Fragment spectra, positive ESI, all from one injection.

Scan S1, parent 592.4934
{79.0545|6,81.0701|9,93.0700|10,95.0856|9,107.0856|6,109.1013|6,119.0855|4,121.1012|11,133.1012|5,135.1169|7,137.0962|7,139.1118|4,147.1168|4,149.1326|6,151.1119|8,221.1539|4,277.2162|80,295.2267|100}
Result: Likely formula C36H62O5 ([M+NH4]+, ion C36H66NO5+). tR 20.8 min.
Assigned peaks: 295.2267 C18H31O3+ | 277.2162 C18H29O2+ | 221.1539 C14H21O2+ | 151.1119 C10H15O+ | 149.1326 C11H17+ | 139.1118 C9H15O+ | 137.0962 C9H13O+ | 135.1169 C10H15+ | 133.1012 C10H13+ | 121.1012 C9H13+ | 119.0855 C9H11+ | 109.1013 C8H13+ | 107.0856 C8H11+ | 95.0856 C7H11+ | 93.0700 C7H9+ | 81.0701 C6H9+ | 79.0545 C6H7+

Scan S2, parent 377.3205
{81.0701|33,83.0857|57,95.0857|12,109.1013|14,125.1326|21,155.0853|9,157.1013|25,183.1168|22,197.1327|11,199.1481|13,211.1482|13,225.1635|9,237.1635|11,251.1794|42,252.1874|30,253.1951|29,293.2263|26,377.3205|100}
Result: Ion formula C28H41+; adduct and structure open. tR 20.9 min.
Assigned peaks: 377.3205 C28H41+ precursor | 293.2263 C22H29+ (C6H12 lost) | 253.1951 C19H25+ | 252.1874 C19H24+• | 251.1794 C19H23+ | 237.1635 C18H21+ | 225.1635 C17H21+ | 211.1482 C16H19+ | 199.1481 C15H19+ | 197.1327 C15H17+ | 183.1168 C14H15+ | 157.1013 C12H13+ | 155.0853 C12H11+ | 125.1326 C9H17+ | 109.1013 C8H13+ | 95.0857 C7H11+ | 83.0857 C6H11+ | 81.0701 C6H9+
Structure candidates, most likely first: CC(C)C(C)C=CC(C)C1CCC2C3=CC=C4C=CCCC4(C)C3=CCC21C as [M+H]+, p=0.10 | 1alpha-hydroxyvitamin D2, C=C1C(=CC=C2CCCC3(C)C2CCC3C(C)C=CC(C)C(C)C)CC(O)CC1O as [M+H-2H2O]+, p=0.03 | other, p=0.87

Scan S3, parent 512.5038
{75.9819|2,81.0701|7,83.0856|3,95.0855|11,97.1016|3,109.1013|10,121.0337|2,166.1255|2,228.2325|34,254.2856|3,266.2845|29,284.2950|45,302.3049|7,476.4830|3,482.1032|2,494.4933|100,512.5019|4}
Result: Cer 32:0;O2, C32H65NO3, [M+H]+ (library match). tR 21.6 min.
Assigned peaks: 512.5019 C32H66NO3+ precursor | 494.4933 C32H64NO2+ (H2O lost) | 476.4830 C32H62NO+ (2 H2O lost) | 302.3049 C18H40NO2+ | 284.2950 C18H38NO+ | 266.2845 C18H36N+ | 254.2856 C17H36N+ | 228.2325 C14H30NO+ | 109.1013 C8H13+ | 97.1016 C7H13+ | 95.0855 C7H11+

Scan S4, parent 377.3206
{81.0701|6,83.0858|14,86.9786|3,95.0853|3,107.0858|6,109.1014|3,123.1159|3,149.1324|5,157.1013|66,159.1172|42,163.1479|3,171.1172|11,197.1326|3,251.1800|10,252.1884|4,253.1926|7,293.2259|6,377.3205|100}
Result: Ion formula C28H41+; adduct and structure open. tR 21.1 min.
Assigned peaks: 377.3205 C28H41+ precursor | 293.2259 C22H29+ (C6H12 lost) | 251.1800 C19H23+ | 197.1326 C15H17+ | 171.1172 C13H15+ | 163.1479 C12H19+ | 159.1172 C12H15+ | 157.1013 C12H13+ | 149.1324 C11H17+ | 109.1014 C8H13+ | 107.0858 C8H11+ | 95.0853 C7H11+ | 83.0858 C6H11+ | 81.0701 C6H9+

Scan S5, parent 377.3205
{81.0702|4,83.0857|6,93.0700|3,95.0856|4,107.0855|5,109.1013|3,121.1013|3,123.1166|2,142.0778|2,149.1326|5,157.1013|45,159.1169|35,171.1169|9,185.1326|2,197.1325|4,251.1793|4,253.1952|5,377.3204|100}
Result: Ion formula C28H41+; adduct and structure open. tR 21.2 min.
Assigned peaks: 377.3204 C28H41+ precursor | 253.1952 C19H25+ | 251.1793 C19H23+ | 197.1325 C15H17+ | 185.1326 C14H17+ | 171.1169 C13H15+ | 159.1169 C12H15+ | 157.1013 C12H13+ | 149.1326 C11H17+ | 123.1166 C9H15+ | 121.1013 C9H13+ | 109.1013 C8H13+ | 107.0855 C8H11+ | 95.0856 C7H11+ | 93.0700 C7H9+ | 83.0857 C6H11+ | 81.0702 C6H9+
Structure candidates for C28H44O2 [M+H-2H2O]+, most likely first: CC1=C(C=CC2=CCCC3(C)C2CCC3C(C)C=CC(C)C(C)C)CC(O)CC1O, p=0.06 | CC(C)C(C)C=CC(C)C1CCC2C3=C(CCC21C)C1(C)CCC(O)CC1(O)C=C3 (in silico), p=0.05 | other, p=0.89

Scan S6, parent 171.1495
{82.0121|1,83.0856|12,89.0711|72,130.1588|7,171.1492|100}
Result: Likely formula C9H18N2O ([M+H]+, ion C9H19N2O+). tR 21.1 min.
Assigned peaks: 171.1492 C9H19N2O+ precursor | 89.0711 C3H9N2O+ (C6H10 lost) | 83.0856 C6H11+ (C3H8N2O lost)

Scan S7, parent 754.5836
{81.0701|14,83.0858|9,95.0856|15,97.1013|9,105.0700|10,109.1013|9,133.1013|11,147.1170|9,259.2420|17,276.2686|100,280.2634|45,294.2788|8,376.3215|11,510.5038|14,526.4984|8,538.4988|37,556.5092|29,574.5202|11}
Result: Likely formula C43H79NO9 ([M+H]+, ion C43H80NO9+). tR 20.8 min.
Assigned peaks: 574.5202 C37H68NO3+ | 556.5092 C37H66NO2+ | 526.4984 C36H64NO+ | 510.5038 C36H64N+ | 376.3215 C24H42NO2+ | 294.2788 C19H36NO+ | 280.2634 C18H34NO+ | 276.2686 C19H34N+ | 259.2420 C19H31+ | 147.1170 C11H15+ | 133.1013 C10H13+ | 109.1013 C8H13+ | 105.0700 C8H9+ | 97.1013 C7H13+ | 95.0856 C7H11+ | 83.0858 C6H11+ | 81.0701 C6H9+

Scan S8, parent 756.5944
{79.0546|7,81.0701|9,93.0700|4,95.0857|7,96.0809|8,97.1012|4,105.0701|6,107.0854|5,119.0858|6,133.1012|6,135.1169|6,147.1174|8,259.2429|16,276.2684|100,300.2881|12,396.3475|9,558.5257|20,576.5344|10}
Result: Likely formula C43H81NO9 ([M+H]+, ion C43H82NO9+). tR 21.2 min.
Assigned peaks: 576.5344 C37H70NO3+ | 558.5257 C37H68NO2+ | 396.3475 C24H46NO3+ | 276.2684 C19H34N+ | 259.2429 C19H31+ | 147.1174 C11H15+ | 135.1169 C10H15+ | 133.1012 C10H13+ | 119.0858 C9H11+ | 107.0854 C8H11+ | 105.0701 C8H9+ | 96.0809 C6H10N+ | 95.0857 C7H11+ | 81.0701 C6H9+ | 79.0546 C6H7+

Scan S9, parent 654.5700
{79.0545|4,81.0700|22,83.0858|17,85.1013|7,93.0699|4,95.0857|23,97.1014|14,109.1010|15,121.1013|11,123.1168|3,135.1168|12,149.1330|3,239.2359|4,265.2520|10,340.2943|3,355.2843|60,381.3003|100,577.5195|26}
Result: Likely formula C39H72O6 ([M+NH4]+, ion C39H76NO6+). tR 21.0 min.
Assigned peaks: 577.5195 C37H69O4+ (C2H7NO2 lost) | 381.3003 C23H41O4+ | 355.2843 C21H39O4+ | 265.2520 C18H33O+ | 135.1168 C10H15+ | 121.1013 C9H13+ | 109.1010 C8H13+ | 97.1014 C7H13+ | 95.0857 C7H11+ | 93.0699 C7H9+ | 85.1013 C6H13+ | 83.0858 C6H11+ | 81.0700 C6H9+ | 79.0545 C6H7+

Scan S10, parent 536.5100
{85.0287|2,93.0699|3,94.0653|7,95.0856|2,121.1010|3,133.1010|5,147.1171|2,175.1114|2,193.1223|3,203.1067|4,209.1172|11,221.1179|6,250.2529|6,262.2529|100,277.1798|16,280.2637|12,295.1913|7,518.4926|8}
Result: Unknown. tR 21.6 min.

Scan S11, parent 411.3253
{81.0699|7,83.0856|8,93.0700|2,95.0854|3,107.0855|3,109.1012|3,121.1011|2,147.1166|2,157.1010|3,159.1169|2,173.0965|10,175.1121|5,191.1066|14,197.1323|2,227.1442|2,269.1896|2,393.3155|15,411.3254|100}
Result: Likely formula C28H42O2 ([M+H]+, ion C28H43O2+). tR 21.2 min.
Assigned peaks: 411.3254 C28H43O2+ precursor | 393.3155 C28H41O+ (H2O lost) | 269.1896 C19H25O+ | 227.1442 C16H19O+ | 197.1323 C15H17+ | 191.1066 C12H15O2+ | 175.1121 C12H15O+ | 173.0965 C12H13O+ | 159.1169 C12H15+ | 157.1010 C12H13+ | 147.1166 C11H15+ | 121.1011 C9H13+ | 109.1012 C8H13+ | 107.0855 C8H11+ | 95.0854 C7H11+ | 93.0700 C7H9+ | 83.0856 C6H11+ | 81.0699 C6H9+
Structure candidates, most likely first: C=C(CCC(C)C1CCC2C3=C(CCC21C)C1(C)CCC(O)CC1=CC3=O)C(C)C as [M+H]+ (in silico), p=0.12 | Ergosterol peroxide, CC(C)C(C)C=CC(C)C1CCC2C1(C)CCC1C23C=CC2(CC(O)CCC12C)OO3 as [M+H-H2O]+, p=0.03 | other, p=0.85

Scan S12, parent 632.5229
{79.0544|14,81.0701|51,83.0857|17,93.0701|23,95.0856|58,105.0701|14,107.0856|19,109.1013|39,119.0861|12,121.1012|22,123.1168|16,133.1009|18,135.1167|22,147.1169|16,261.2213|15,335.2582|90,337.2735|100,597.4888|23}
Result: Level 3: DG 18:2_18:3 | C39H66O5 | [M+NH4]+. tR 21.4 min.
Assigned peaks: 597.4888 C39H65O4+ (H2O + NH3 lost) | 337.2735 C21H37O3+ | 335.2582 C21H35O3+ | 261.2213 C18H29O+ | 147.1169 C11H15+ | 135.1167 C10H15+ | 133.1009 C10H13+ | 123.1168 C9H15+ | 121.1012 C9H13+ | 119.0861 C9H11+ | 109.1013 C8H13+ | 107.0856 C8H11+ | 105.0701 C8H9+ | 95.0856 C7H11+ | 93.0701 C7H9+ | 83.0857 C6H11+ | 81.0701 C6H9+ | 79.0544 C6H7+

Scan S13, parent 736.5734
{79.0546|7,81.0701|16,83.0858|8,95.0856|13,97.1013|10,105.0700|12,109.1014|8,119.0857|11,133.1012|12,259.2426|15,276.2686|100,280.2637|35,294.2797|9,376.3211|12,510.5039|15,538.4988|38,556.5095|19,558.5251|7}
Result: Likely formula C43H77NO8 ([M+H]+, ion C43H78NO8+). tR 20.8 min.
Assigned peaks: 558.5251 C37H68NO2+ | 556.5095 C37H66NO2+ | 538.4988 C37H64NO+ | 510.5039 C36H64N+ | 376.3211 C24H42NO2+ | 294.2797 C19H36NO+ | 280.2637 C18H34NO+ | 276.2686 C19H34N+ | 259.2426 C19H31+ | 133.1012 C10H13+ | 119.0857 C9H11+ | 109.1014 C8H13+ | 105.0700 C8H9+ | 97.1013 C7H13+ | 95.0856 C7H11+ | 83.0858 C6H11+ | 81.0701 C6H9+ | 79.0546 C6H7+

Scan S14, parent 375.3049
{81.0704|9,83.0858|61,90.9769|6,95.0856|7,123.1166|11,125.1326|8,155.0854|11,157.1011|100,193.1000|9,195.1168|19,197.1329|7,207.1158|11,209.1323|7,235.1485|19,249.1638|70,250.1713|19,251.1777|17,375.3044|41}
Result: Ion formula C28H39+; adduct and structure open. tR 21.5 min.
Assigned peaks: 375.3044 C28H39+ precursor | 250.1713 C19H22+• | 249.1638 C19H21+ | 235.1485 C18H19+ | 209.1323 C16H17+ | 197.1329 C15H17+ | 195.1168 C15H15+ | 157.1011 C12H13+ | 155.0854 C12H11+ | 125.1326 C9H17+ | 123.1166 C9H15+ | 95.0856 C7H11+ | 83.0858 C6H11+ | 81.0704 C6H9+

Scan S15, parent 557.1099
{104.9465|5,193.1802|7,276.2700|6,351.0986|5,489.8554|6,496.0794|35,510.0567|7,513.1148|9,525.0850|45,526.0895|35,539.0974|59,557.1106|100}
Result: Ion formula C30H21O11+; adduct and structure open. tR 20.9 min.
Assigned peaks: 557.1106 C30H21O11+ precursor | 539.0974 C30H19O10+ (H2O lost) | 526.0895 C29H18O10+• | 496.0794 C28H16O9+•

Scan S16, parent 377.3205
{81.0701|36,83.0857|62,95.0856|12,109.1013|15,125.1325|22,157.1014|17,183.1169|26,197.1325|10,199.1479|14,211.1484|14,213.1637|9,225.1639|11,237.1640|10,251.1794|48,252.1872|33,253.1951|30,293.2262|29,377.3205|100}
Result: Ion formula C28H41+; adduct and structure open. tR 21.9 min.
Assigned peaks: 377.3205 C28H41+ precursor | 293.2262 C22H29+ (C6H12 lost) | 253.1951 C19H25+ | 252.1872 C19H24+• | 251.1794 C19H23+ | 237.1640 C18H21+ | 225.1639 C17H21+ | 213.1637 C16H21+ | 211.1484 C16H19+ | 199.1479 C15H19+ | 197.1325 C15H17+ | 183.1169 C14H15+ | 157.1014 C12H13+ | 125.1325 C9H17+ | 109.1013 C8H13+ | 95.0856 C7H11+ | 83.0857 C6H11+ | 81.0701 C6H9+
Structure candidates, most likely first: CC(C)C(C)C=CC(C)C1CCC2C3=CC=C4C=CCCC4(C)C3=CCC21C as [M+H]+, p=0.10 | 1alpha-hydroxyvitamin D2, C=C1C(=CC=C2CCCC3(C)C2CCC3C(C)C=CC(C)C(C)C)CC(O)CC1O as [M+H-2H2O]+, p=0.03 | other, p=0.87

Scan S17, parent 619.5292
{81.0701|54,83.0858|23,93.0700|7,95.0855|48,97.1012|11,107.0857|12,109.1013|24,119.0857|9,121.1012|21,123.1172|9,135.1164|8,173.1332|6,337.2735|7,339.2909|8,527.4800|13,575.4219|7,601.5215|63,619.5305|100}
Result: Ion formula C39H71O5+; adduct and structure open. tR 21.2 min.
Assigned peaks: 619.5305 C39H71O5+ precursor | 601.5215 C39H69O4+ (H2O lost) | 527.4800 C36H63O2+ (C3H8O3 lost) | 339.2909 C21H39O3+ | 337.2735 C21H37O3+ | 173.1332 C13H17+ | 135.1164 C10H15+ | 123.1172 C9H15+ | 121.1012 C9H13+ | 119.0857 C9H11+ | 109.1013 C8H13+ | 107.0857 C8H11+ | 97.1012 C7H13+ | 95.0855 C7H11+ | 93.0700 C7H9+ | 83.0858 C6H11+ | 81.0701 C6H9+

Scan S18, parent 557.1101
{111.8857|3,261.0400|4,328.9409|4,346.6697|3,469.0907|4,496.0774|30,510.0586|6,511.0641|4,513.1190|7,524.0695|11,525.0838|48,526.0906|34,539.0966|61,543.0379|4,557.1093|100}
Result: Ion formula C30H21O11+; adduct and structure open. tR 21.2 min.
Assigned peaks: 557.1093 C30H21O11+ precursor | 539.0966 C30H19O10+ (H2O lost) | 526.0906 C29H18O10+• | 525.0838 C29H17O10+ (CH4O lost) | 513.1190 C29H21O9+ (CO2 lost) | 511.0641 C28H15O10+ (C2H6O lost) | 496.0774 C28H16O9+• | 469.0907 C27H17O8+ (C3H4O3 lost) | 261.0400 C13H9O6+

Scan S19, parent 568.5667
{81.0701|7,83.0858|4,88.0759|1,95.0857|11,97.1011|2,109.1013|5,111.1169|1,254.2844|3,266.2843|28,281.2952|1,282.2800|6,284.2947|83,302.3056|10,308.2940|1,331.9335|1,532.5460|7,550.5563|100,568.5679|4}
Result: Cer 36:0;O2, C36H73NO3, [M+H]+ (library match). tR 20.8 min.
Assigned peaks: 568.5679 C36H74NO3+ precursor | 550.5563 C36H72NO2+ (H2O lost) | 532.5460 C36H70NO+ (2 H2O lost) | 302.3056 C18H40NO2+ | 284.2947 C18H38NO+ | 266.2843 C18H36N+ | 254.2844 C17H36N+ | 111.1169 C8H15+ | 109.1013 C8H13+ | 97.1011 C7H13+ | 95.0857 C7H11+

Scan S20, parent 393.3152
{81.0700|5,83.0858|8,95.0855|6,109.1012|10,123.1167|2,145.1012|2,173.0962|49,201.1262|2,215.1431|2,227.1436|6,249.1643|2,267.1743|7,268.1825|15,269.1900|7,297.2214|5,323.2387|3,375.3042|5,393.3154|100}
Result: Best ion formula, uncertain: C28H41O+. Another ion of the same compound would help confirm this. tR 21.1 min.
Assigned peaks: 393.3154 C28H41O+ precursor | 375.3042 C28H39+ (H2O lost) | 323.2387 C23H31O+ (C5H10 lost) | 297.2214 C21H29O+ (C7H12 lost) | 269.1900 C19H25O+ | 268.1825 C19H24O+• | 267.1743 C19H23O+ | 249.1643 C19H21+ | 227.1436 C16H19O+ | 173.0962 C12H13O+ | 145.1012 C11H13+ | 109.1012 C8H13+ | 95.0855 C7H11+ | 83.0858 C6H11+ | 81.0700 C6H9+

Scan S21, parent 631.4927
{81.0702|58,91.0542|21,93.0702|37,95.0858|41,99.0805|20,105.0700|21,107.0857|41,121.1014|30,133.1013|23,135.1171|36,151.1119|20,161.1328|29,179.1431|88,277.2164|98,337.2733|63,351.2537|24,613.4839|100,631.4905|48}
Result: Ion formula C39H67O6+; adduct and structure open. tR 20.8 min.
Assigned peaks: 631.4905 C39H67O6+ precursor | 613.4839 C39H65O5+ (H2O lost) | 351.2537 C21H35O4+ | 337.2733 C21H37O3+ | 277.2164 C18H29O2+ | 179.1431 C12H19O+ | 161.1328 C12H17+ | 151.1119 C10H15O+ | 135.1171 C10H15+ | 133.1013 C10H13+ | 121.1014 C9H13+ | 107.0857 C8H11+ | 105.0700 C8H9+ | 99.0805 C6H11O+ | 95.0858 C7H11+ | 93.0702 C7H9+ | 91.0542 C7H7+ | 81.0702 C6H9+

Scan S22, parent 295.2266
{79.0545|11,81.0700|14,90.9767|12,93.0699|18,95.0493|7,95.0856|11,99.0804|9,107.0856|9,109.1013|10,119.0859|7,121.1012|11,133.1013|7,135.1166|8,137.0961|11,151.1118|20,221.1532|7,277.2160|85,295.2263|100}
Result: Ion formula C18H31O3+; adduct and structure open. tR 21.2 min.
Assigned peaks: 295.2263 C18H31O3+ precursor | 277.2160 C18H29O2+ (H2O lost) | 221.1532 C14H21O2+ (C4H10O lost) | 151.1118 C10H15O+ | 137.0961 C9H13O+ | 135.1166 C10H15+ | 133.1013 C10H13+ | 121.1012 C9H13+ | 119.0859 C9H11+ | 109.1013 C8H13+ | 107.0856 C8H11+ | 99.0804 C6H11O+ | 95.0856 C7H11+ | 95.0493 C6H7O+ | 93.0699 C7H9+ | 81.0700 C6H9+ | 79.0545 C6H7+

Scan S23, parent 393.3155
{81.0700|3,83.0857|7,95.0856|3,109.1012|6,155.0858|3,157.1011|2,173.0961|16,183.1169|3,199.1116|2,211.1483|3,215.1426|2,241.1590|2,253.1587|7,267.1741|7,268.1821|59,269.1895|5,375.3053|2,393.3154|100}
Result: Ion formula C28H41O+; adduct and structure open. tR 21.2 min.
Assigned peaks: 393.3154 C28H41O+ precursor | 269.1895 C19H25O+ | 268.1821 C19H24O+• | 267.1741 C19H23O+ | 253.1587 C18H21O+ | 211.1483 C16H19+ | 183.1169 C14H15+ | 173.0961 C12H13O+ | 155.0858 C12H11+ | 109.1012 C8H13+ | 95.0856 C7H11+ | 83.0857 C6H11+ | 81.0700 C6H9+

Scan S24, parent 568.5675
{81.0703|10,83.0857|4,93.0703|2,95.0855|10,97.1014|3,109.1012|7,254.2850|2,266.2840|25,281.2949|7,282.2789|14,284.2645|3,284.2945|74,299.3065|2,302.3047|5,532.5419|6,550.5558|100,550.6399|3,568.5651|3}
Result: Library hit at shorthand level: Cer 36:0;O2 | C36H73NO3 | [M+H]+. tR 20.9 min.
Assigned peaks: 568.5651 C36H74NO3+ precursor | 550.5558 C36H72NO2+ (H2O lost) | 302.3047 C18H40NO2+ | 284.2945 C18H38NO+ | 266.2840 C18H36N+ | 254.2850 C17H36N+ | 109.1012 C8H13+ | 97.1014 C7H13+ | 95.0855 C7H11+

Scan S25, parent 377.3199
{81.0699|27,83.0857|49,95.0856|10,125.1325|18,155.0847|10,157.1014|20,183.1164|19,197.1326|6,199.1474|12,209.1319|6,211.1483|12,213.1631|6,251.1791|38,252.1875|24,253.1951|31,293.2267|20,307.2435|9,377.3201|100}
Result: Ion formula C28H41+; adduct and structure open. tR 21.8 min.
Assigned peaks: 377.3201 C28H41+ precursor | 307.2435 C23H31+ (C5H10 lost) | 293.2267 C22H29+ (C6H12 lost) | 253.1951 C19H25+ | 252.1875 C19H24+• | 251.1791 C19H23+ | 213.1631 C16H21+ | 211.1483 C16H19+ | 209.1319 C16H17+ | 199.1474 C15H19+ | 197.1326 C15H17+ | 183.1164 C14H15+ | 157.1014 C12H13+ | 155.0847 C12H11+ | 125.1325 C9H17+ | 95.0856 C7H11+ | 83.0857 C6H11+ | 81.0699 C6H9+
Structure candidates, most likely first: CC(C)C(C)C=CC(C)C1CCC2C3=CC=C4C=CCCC4(C)C3=CCC21C as [M+H]+, p=0.10 | 1alpha-hydroxyvitamin D2, C=C1C(=CC=C2CCCC3(C)C2CCC3C(C)C=CC(C)C(C)C)CC(O)CC1O as [M+H-2H2O]+, p=0.03 | other, p=0.87

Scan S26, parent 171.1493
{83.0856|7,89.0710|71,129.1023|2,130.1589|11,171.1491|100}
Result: Likely formula C9H18N2O ([M+H]+, ion C9H19N2O+). tR 21.6 min.
Assigned peaks: 171.1491 C9H19N2O+ precursor | 89.0710 C3H9N2O+ (C6H10 lost) | 83.0856 C6H11+ (C3H8N2O lost)

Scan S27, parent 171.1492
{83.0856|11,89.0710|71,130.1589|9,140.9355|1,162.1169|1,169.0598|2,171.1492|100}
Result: Likely formula C9H18N2O ([M+H]+, ion C9H19N2O+). tR 21.0 min.
Assigned peaks: 171.1492 C9H19N2O+ precursor | 89.0710 C3H9N2O+ (C6H10 lost) | 83.0856 C6H11+ (C3H8N2O lost)

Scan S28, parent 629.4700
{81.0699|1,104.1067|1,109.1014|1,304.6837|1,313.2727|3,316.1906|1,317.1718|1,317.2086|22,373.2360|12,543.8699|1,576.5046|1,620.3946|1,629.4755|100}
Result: Unassigned. tR 21.1 min.

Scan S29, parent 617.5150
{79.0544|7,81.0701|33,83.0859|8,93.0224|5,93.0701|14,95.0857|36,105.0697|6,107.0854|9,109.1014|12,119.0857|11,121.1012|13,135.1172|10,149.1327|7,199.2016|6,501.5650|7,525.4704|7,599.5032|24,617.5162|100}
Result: Precursor ion composition C39H69O5+; no structure assigned. tR 20.9 min.
Assigned peaks: 617.5162 C39H69O5+ precursor | 599.5032 C39H67O4+ (H2O lost) | 149.1327 C11H17+ | 135.1172 C10H15+ | 121.1012 C9H13+ | 119.0857 C9H11+ | 109.1014 C8H13+ | 107.0854 C8H11+ | 105.0697 C8H9+ | 95.0857 C7H11+ | 93.0701 C7H9+ | 83.0859 C6H11+ | 81.0701 C6H9+ | 79.0544 C6H7+

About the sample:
Organism: Fusarium culmorum
Acquired on: Q-Exactive
Preparation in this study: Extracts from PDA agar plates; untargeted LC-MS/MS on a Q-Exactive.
Treatment: monoculture
Medium: PDA agar
Data set: Fusarium - Serratia Interaction
